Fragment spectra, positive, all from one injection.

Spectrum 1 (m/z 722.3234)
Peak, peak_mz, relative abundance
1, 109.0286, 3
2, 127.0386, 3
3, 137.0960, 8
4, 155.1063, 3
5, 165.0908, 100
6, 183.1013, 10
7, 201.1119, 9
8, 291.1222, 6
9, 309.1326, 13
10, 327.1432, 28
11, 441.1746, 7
Ion C32H52NO17+, likely [M+NH4]+ of C32H48O17; structure open. Retention time: 5.1 min.
Annotated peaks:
  137.0960 = C9H13O+
  165.0908 = C10H13O2+
  183.1013 = C10H15O3+
  201.1119 = C10H17O4+
  291.1222 = C16H19O5+
  309.1326 = C16H21O6+
  327.1432 = C16H23O7+
  441.1746 = C21H29O10+

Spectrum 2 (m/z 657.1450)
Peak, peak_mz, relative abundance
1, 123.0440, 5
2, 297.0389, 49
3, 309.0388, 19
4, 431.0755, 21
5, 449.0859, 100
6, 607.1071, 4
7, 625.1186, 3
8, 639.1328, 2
Best ion formula, uncertain: C31H29O16+. Retention time: 4.8 min.
Annotated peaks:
  123.0440 = C7H7O2+
  297.0389 = C16H9O6+
  309.0388 = C17H9O6+
  431.0755 = C24H15O8+
  449.0859 = C24H17O9+

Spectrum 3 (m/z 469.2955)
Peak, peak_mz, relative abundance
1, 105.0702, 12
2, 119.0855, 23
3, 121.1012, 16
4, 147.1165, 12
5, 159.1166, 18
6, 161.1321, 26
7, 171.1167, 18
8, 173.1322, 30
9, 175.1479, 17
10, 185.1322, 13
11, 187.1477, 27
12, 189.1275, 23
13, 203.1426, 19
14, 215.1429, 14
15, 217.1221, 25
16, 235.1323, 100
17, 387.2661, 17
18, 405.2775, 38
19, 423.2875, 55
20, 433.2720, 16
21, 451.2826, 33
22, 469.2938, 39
Composition C29H41O5+; not identified further. Retention time: 4.9 min.
Annotated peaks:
  105.0702 = C8H9+
  119.0855 = C9H11+
  121.1012 = C9H13+
  147.1165 = C11H15+
  159.1166 = C12H15+
  161.1321 = C12H17+
  171.1167 = C13H15+
  173.1322 = C13H17+
  175.1479 = C13H19+
  185.1322 = C14H17+
  187.1477 = C14H19+
  189.1275 = C13H17O+
  203.1426 = C14H19O+
  215.1429 = C15H19O+
  217.1221 = C14H17O2+
  235.1323 = C14H19O3+
  405.2775 = C28H37O2+ (CH2O2 + H2O lost)
  433.2720 = C29H37O3+ (2 H2O lost)
  451.2826 = C29H39O4+ (H2O lost)
  469.2938 = precursor

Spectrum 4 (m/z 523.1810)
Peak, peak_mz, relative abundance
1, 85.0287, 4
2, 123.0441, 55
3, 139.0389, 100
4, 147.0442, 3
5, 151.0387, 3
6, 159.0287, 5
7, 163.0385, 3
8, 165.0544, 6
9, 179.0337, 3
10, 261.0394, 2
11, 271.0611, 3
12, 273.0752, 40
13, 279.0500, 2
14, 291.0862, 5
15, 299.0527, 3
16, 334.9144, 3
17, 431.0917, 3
Ion C25H31O12+, likely [M+H]+ of C25H30O12; structure open. Class: Flavonoids. Retention time: 4.8 min.
Annotated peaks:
  85.0287 = C4H5O2+
  123.0441 = C7H7O2+
  139.0389 = C7H7O3+
  159.0287 = C6H7O5+
  165.0544 = C9H9O3+
  273.0752 = C15H13O5+
  291.0862 = C15H15O6+

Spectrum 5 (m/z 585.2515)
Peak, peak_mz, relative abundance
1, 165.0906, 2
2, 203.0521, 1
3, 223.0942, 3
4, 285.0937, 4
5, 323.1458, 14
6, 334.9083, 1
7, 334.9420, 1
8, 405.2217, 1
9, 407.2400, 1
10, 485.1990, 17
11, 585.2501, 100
Ion C26H42NaO13+, likely [M+Na]+ of C26H42O13; structure open. Retention time: 4.9 min.
Annotated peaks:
  165.0906 = C10H13O2+
  203.0521 = C6H12NaO6+
  223.0942 = C10H16NaO4+
  285.0937 = C11H18NaO7+
  323.1458 = C15H24NaO6+
  407.2400 = C21H36NaO6+
  485.1990 = C21H34NaO11+
  585.2501 = precursor

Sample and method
Sample origin: Ilex verticillata
Mass spectrometer: Orbitrap Fusion
Study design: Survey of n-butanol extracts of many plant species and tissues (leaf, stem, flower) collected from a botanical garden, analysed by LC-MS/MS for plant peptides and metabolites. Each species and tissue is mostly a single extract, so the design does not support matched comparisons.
Setting: botanical garden, adult live plants
Material: leaf
Dataset: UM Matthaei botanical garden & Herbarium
Tags: Plant peptides
Repository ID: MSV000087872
